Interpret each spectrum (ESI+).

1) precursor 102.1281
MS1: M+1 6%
53.003,2 57.939,1 58.066,3 [C3H8N+ (C3H8 lost)] 60.082,32 [C3H10N+ (C3H6 lost)] 74.097,5 [C4H12N+ (C2H4 lost)] 102.128,100 [precursor]
Call: Ion formula C6H16N+; adduct and structure open. Class: Organonitrogen compounds. (p = 1.00). Observed at 1.1 min. CE 35.

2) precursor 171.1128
72.045,19 [C3H6NO+ (C5H9NO lost)] 83.086,5 [C6H11+ (C2H4N2O2 lost)] 89.072,30 [C3H9N2O+ (C5H6O lost)] 111.081,2 114.092,2 125.108,100 [C7H13N2+ (CH2O2 lost)] 126.092,5 [C7H12NO+ (CH3NO lost)] 143.118,6 [C7H15N2O+ (CO lost)] 153.103,3 171.113,89 [precursor]
Call: Ion formula C8H15N2O2+; adduct and structure open. (p = 0.99). Observed at 1.2 min. CE 35.

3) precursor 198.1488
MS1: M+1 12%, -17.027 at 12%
98.097,9 [C6H12N+ (C5H8O2 lost)] 100.077,12 [C5H10NO+ (C6H10O lost)] 101.061,12 [C5H9O2+ (C6H11N lost)] 121.102,13 [C9H13+ (C2H7NO2 lost)] 122.097,17 [C8H12N+ (C3H8O2 lost)] 123.081,100 [C8H11O+ (C3H9NO lost)] 141.092,8 [C8H13O2+ (C3H7N lost)] 180.139,8 [C11H18NO+ (H2O lost)] 181.124,12 [C11H17O2+ (NH3 lost)] 198.149,34 [precursor]
Call: Ion formula C11H20NO2+; adduct and structure open. (p = 1.00). Observed at 1.3 min. CE 35.

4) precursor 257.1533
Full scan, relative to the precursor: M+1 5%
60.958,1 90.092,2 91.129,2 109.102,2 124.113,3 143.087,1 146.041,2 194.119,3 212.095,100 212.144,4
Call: Unknown. Observed at 1.3 min. CE 35.

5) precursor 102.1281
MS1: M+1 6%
58.066,4 [C3H8N+ (C3H8 lost)] 60.082,30 [C3H10N+ (C3H6 lost)] 74.061,4 74.097,6 [C4H12N+ (C2H4 lost)] 102.128,100 [precursor]
Call: Ion formula C6H16N+; adduct and structure open. Class: Organonitrogen compounds. (p = 1.00). Observed at 1.5 min. CE 35.

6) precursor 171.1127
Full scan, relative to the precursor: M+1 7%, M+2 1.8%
72.045,21 [C3H6NO+ (C5H9NO lost)] 83.086,6 [C6H11+ (C2H4N2O2 lost)] 89.072,32 [C3H9N2O+ (C5H6O lost)] 111.081,2 114.092,3 125.108,100 [C7H13N2+ (CH2O2 lost)] 126.092,6 [C7H12NO+ (CH3NO lost)] 143.118,7 [C7H15N2O+ (CO lost)] 153.103,2 171.113,94 [precursor]
Call: Ion formula C8H15N2O2+; adduct and structure open. (p = 0.99). Observed at 1.6 min. CE 35.

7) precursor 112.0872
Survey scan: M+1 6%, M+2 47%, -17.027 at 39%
68.050,1 95.061,100 [C5H7N2+ (NH3 lost)] 112.087,2 [precursor]
Call: Histamine, NCCc1c[nH]cn1 or a close isomer (C5H9N3, [M+H]+). Class: Organonitrogen compounds. (p = 0.93). Observed at 1.6 min. CE 35.
Chance of each structure for C5H9N3 [M+H]+: 48% Histamine, NCCc1c[nH]cn1; 52% not listed

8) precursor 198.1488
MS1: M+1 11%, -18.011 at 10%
98.097,10 [C6H12N+ (C5H8O2 lost)] 100.076,11 [C5H10NO+ (C6H10O lost)] 101.060,10 [C5H9O2+ (C6H11N lost)] 121.102,13 [C9H13+ (C2H7NO2 lost)] 122.097,17 [C8H12N+ (C3H8O2 lost)] 123.081,100 [C8H11O+ (C3H9NO lost)] 141.091,7 [C8H13O2+ (C3H7N lost)] 180.139,6 [C11H18NO+ (H2O lost)] 181.123,13 [C11H17O2+ (NH3 lost)] 198.149,33 [precursor]
Call: Ion formula C11H20NO2+; adduct and structure open. (p = 1.00). Observed at 1.7 min. CE 35.

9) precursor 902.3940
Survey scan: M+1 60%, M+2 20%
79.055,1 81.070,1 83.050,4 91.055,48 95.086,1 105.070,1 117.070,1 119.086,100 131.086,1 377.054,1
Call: No annotation. Observed at 1.8 min. CE 35.

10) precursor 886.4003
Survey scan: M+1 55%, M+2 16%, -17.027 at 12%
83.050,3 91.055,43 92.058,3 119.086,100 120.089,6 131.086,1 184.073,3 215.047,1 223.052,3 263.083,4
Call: Not annotated. Observed at 1.8 min. CE 35.

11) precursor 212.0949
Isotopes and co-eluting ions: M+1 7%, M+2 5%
58.066,1 [C3H8N+ (C4H10O4S lost)] 72.081,5 [C4H10N+ (C3H8O4S lost)] 90.092,15 [C4H12NO+ (C3H6O3S lost)] 123.011,9 [C3H7O3S+ (C4H11NO lost)] 168.069,4 [C5H14NO3S+ (C2H4O lost)] 212.095,100 [precursor]
Call: Ion formula C7H18NO4S+; adduct and structure open. Class: Organic sulfonic acids and derivatives. (p = 1.00). Observed at 2.2 min. CE 35.
Chance of each structure for C7H17NO4S [M+H]+: 30% C[N+](C)(CCO)CCCS(=O)(=O)[O-]; 70% not listed

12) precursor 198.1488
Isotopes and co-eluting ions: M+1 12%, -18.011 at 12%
91.055,54 [C7H7+ (C4H13NO2 lost)] 101.060,9 [C5H9O2+ (C6H11N lost)] 107.086,7 [C8H11+ (C3H9NO2 lost)] 121.102,15 [C9H13+ (C2H7NO2 lost)] 122.097,20 [C8H12N+ (C3H8O2 lost)] 123.081,100 [C8H11O+ (C3H9NO lost)] 139.839,6 180.103,7 181.123,7 [C11H17O2+ (NH3 lost)] 198.149,36 [precursor]
Call: Ion formula C11H20NO2+; adduct and structure open. (p = 0.99). Observed at 2.3 min. CE 35.

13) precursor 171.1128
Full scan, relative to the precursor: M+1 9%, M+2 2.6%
72.045,11 [C3H6NO+ (C5H9NO lost)] 83.086,4 89.072,15 [C3H9N2O+ (C5H6O lost)] 114.092,2 125.108,100 [C7H13N2+ (CH2O2 lost)] 126.092,4 [C7H12NO+ (CH3NO lost)] 143.118,6 [C7H15N2O+ (CO lost)] 153.102,3 154.086,2 171.113,88 [precursor]
Call: Ion formula C8H15N2O2+; adduct and structure open. (p = 0.99). Observed at 2.3 min. CE 35.

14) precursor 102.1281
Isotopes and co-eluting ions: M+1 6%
58.066,7 [C3H8N+ (C3H8 lost)] 60.036,2 60.082,30 [C3H10N+ (C3H6 lost)] 61.885,2 69.056,2 74.060,3 74.097,7 [C4H12N+ (C2H4 lost)] 102.128,100 [precursor]
Call: Ion formula C6H16N+; adduct and structure open. Class: Organonitrogen compounds. (p = 1.00). Observed at 2.4 min. CE 35.

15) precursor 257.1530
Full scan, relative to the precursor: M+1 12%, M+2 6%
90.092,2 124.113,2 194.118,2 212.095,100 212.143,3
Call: Unassigned. Observed at 2.5 min. CE 35.

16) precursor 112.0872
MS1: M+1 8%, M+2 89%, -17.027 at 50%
68.050,1 95.061,100 [C5H7N2+ (NH3 lost)] 112.087,2 [precursor]
Call: Histamine, NCCc1c[nH]cn1 or a close isomer (C5H9N3, [M+H]+). Class: Organonitrogen compounds. (p = 0.93). Observed at 2.5 min. CE 35.
Chance of each structure for C5H9N3 [M+H]+: 48% Histamine, NCCc1c[nH]cn1; 52% not listed

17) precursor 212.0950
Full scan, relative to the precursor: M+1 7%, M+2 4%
72.081,5 [C4H10N+ (C3H8O4S lost)] 88.076,1 90.092,15 [C4H12NO+ (C3H6O3S lost)] 123.011,10 [C3H7O3S+ (C4H11NO lost)] 168.069,5 [C5H14NO3S+ (C2H4O lost)] 212.095,100 [precursor]
Call: Ion formula C7H18NO4S+; adduct and structure open. Class: Organic sulfonic acids and derivatives. (p = 1.00). Observed at 2.5 min. CE 35.
Chance of each structure for C7H17NO4S [M+H]+: 30% C[N+](C)(CCO)CCCS(=O)(=O)[O-]; 70% not listed

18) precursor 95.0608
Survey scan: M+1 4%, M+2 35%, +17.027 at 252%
53.998,5 54.035,5 [C3H4N+ (C2H3N lost)] 68.050,17 [C4H6N+ (HCN lost)] 95.061,100 [precursor]
Call: Ion formula C5H7N2+; adduct and structure open. (p = 0.93). Observed at 2.6 min. CE 35.

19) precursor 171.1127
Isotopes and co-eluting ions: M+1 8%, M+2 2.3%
72.045,18 [C3H6NO+ (C5H9NO lost)] 72.081,2 83.086,5 [C6H11+ (C2H4N2O2 lost)] 89.071,26 [C3H9N2O+ (C5H6O lost)] 125.108,100 [C7H13N2+ (CH2O2 lost)] 126.092,4 [C7H12NO+ (CH3NO lost)] 143.118,4 [C7H15N2O+ (CO lost)] 153.102,2 154.086,2 171.113,82 [precursor]
Call: Likely formula C8H14N2O2 ([M+H]+, ion C8H15N2O2+). Class: Carboxylic acids and derivatives. (p = 0.85). Observed at 2.7 min. CE 35.

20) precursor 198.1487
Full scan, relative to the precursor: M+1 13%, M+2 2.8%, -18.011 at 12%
98.097,9 [C6H12N+ (C5H8O2 lost)] 100.076,10 [C5H10NO+ (C6H10O lost)] 101.061,10 [C5H9O2+ (C6H11N lost)] 121.102,11 [C9H13+ (C2H7NO2 lost)] 122.097,13 [C8H12N+ (C3H8O2 lost)] 123.081,100 [C8H11O+ (C3H9NO lost)] 180.140,9 [C11H18NO+ (H2O lost)] 181.026,84 181.123,12 [C11H17O2+ (NH3 lost)] 198.149,34 [precursor]
Call: Ion formula C11H20NO2+; adduct and structure open. (p = 0.97). Observed at 2.7 min. CE 35.

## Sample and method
Species: Mus musculus
Instrument: Thermo Q Exactive Orbitrap
Preparation in this study: Cells rinsed in ice-cold ammonium acetate, extracted with 80% methanol, dried, resuspended in water/acetonitrile; ZIC-pHILIC HILIC column, Q-Exactive, polarity switching, MS1 resolution 70,000.
Material: primary NK cells from spleen
Treatment: IL-2 and IL-15 stimulation
Project: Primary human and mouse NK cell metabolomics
